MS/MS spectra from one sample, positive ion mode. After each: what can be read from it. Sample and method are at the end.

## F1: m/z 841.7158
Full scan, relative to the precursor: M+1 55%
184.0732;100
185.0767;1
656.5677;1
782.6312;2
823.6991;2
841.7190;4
sphingomyelin; SM 44:2;O2; C49H97N2O6P; [M+H]+. Retention time: 538 s. CE 23.
Peak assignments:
184.0732 = C5H15NO4P+
841.7190 = precursor

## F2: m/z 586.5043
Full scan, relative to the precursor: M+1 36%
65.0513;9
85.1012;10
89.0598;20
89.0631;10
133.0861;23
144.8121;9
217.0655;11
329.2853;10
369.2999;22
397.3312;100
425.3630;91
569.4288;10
Ion formula probably C34H68NO6+. Retention time: 545 s. CE 23.
Peak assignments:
85.1012 = C6H13+
369.2999 = C22H41O4+
397.3312 = C24H45O4+
425.3630 = C26H49O4+

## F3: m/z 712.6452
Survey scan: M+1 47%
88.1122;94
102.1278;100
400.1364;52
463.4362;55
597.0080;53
The ion is C43H86NO6+. Confidence 0.90. Retention time: 544 s. CE 23.

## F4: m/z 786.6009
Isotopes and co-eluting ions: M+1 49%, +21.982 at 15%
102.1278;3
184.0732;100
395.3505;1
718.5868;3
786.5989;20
The ion is C44H85NO8P+. Likely class: Glycerophospholipids. Confidence 1.00. Retention time: 539 s. CE 23.
Peak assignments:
184.0732 = C5H15NO4P+
786.5989 = precursor

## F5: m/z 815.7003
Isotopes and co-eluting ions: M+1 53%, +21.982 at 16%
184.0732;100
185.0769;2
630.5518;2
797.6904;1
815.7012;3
Lipid SM 42:1;O2 (C47H95N2O6P, [M+H]+); chains and positions are not fixed. Confidence 0.97. Retention time: 546 s. CE 23.
Peak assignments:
184.0732 = C5H15NO4P+
815.7012 = precursor

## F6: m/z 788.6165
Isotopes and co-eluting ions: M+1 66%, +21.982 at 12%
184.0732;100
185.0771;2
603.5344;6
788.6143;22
Lipid PC 36:1 (C44H86NO8P, [M+H]+); chains and positions are not fixed. Confidence 0.92. Retention time: 541 s. CE 23.
Peak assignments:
184.0732 = C5H15NO4P+
603.5344 = C39H71O4+
788.6143 = precursor

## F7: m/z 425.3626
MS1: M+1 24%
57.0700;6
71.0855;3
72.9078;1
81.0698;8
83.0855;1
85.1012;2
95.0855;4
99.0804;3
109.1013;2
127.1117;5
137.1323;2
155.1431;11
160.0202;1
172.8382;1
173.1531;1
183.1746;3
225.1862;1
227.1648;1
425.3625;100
The ion is C26H49O4+. May be an in-source fragment. Confidence 1.00. Retention time: 537 s. CE 23.
Peak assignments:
57.0700 = C4H9+
71.0855 = C5H11+
81.0698 = C6H9+
83.0855 = C6H11+
85.1012 = C6H13+
95.0855 = C7H11+
99.0804 = C6H11O+
109.1013 = C8H13+
127.1117 = C8H15O+
137.1323 = C10H17+
155.1431 = C10H19O+
173.1531 = C10H21O2+
183.1746 = C12H23O+
227.1648 = C13H23O3+
425.3625 = precursor

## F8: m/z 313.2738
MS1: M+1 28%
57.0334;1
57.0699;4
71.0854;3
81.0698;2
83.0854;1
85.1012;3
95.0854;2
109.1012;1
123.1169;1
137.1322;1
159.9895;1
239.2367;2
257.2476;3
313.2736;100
The ion is C19H37O3+. Likely class: Glycerolipids. Confidence 1.00. Retention time: 539 s. CE 23.
Peak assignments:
57.0334 = C3H5O+
57.0699 = C4H9+
71.0854 = C5H11+
81.0698 = C6H9+
83.0854 = C6H11+
85.1012 = C6H13+
95.0854 = C7H11+
109.1012 = C8H13+
123.1169 = C9H15+
137.1322 = C10H17+
239.2367 = C16H31O+ (loss of C3H6O2)
257.2476 = C16H33O2+ (loss of C3H4O)
313.2736 = precursor

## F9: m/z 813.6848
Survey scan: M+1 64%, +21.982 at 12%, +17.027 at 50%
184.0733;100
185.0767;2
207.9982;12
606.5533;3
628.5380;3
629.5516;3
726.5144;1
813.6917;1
SM 42:2;O2, C47H93N2O6P, [M+H]+; sphingomyelin by its class-specific fragments. Retention time: 543 s. CE 23.
Peak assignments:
184.0733 = C5H15NO4P+
813.6917 = precursor

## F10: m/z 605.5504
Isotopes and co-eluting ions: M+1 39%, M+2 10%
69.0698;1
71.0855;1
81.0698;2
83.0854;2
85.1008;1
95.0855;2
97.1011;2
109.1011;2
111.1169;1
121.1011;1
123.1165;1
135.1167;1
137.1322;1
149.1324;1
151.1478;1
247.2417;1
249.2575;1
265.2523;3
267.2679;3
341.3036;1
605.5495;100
The ion is C39H73O4+. Confidence 1.00. Retention time: 544 s. CE 23.
Peak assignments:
69.0698 = C5H9+
71.0855 = C5H11+
81.0698 = C6H9+
83.0854 = C6H11+
85.1008 = C6H13+
95.0855 = C7H11+
97.1011 = C7H13+
109.1011 = C8H13+
111.1169 = C8H15+
121.1011 = C9H13+
123.1165 = C9H15+
135.1167 = C10H15+
137.1322 = C10H17+
149.1324 = C11H17+
151.1478 = C11H19+
247.2417 = C18H31+
249.2575 = C18H33+
265.2523 = C18H33O+
267.2679 = C18H35O+
605.5495 = precursor

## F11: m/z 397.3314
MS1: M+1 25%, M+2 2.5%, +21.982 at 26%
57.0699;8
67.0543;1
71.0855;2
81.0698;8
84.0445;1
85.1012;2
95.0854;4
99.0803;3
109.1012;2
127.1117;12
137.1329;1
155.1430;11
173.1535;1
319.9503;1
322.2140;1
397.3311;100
The ion is C24H45O4+. Likely class: Fatty Acyls. Confidence 0.99. Retention time: 542 s. CE 23.
Peak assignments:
57.0699 = C4H9+
67.0543 = C5H7+
71.0855 = C5H11+
81.0698 = C6H9+
85.1012 = C6H13+
95.0854 = C7H11+
99.0803 = C6H11O+
109.1012 = C8H13+
127.1117 = C8H15O+
137.1329 = C10H17+
155.1430 = C10H19O+
173.1535 = C10H21O2+
397.3311 = precursor

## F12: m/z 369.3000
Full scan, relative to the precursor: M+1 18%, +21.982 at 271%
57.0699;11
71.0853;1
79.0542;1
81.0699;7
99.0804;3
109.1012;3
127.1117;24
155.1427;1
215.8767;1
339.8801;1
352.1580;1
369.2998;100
The ion is C22H41O4+. May be an in-source fragment. Confidence 1.00. Retention time: 538 s. CE 23.
Peak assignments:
57.0699 = C4H9+
81.0699 = C6H9+
99.0804 = C6H11O+
109.1012 = C8H13+
127.1117 = C8H15O+
155.1427 = C10H19O+
369.2998 = precursor

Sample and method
Species: Homo sapiens
Instrument: Thermo Orbitrap Exploris 240
Material: cultured fibroblast cells
Time: 24 hours post infection
Strain: HFF-hTERT fibroblasts
Treatment: HCMV infection (TB40/E-GFP)
Dataset: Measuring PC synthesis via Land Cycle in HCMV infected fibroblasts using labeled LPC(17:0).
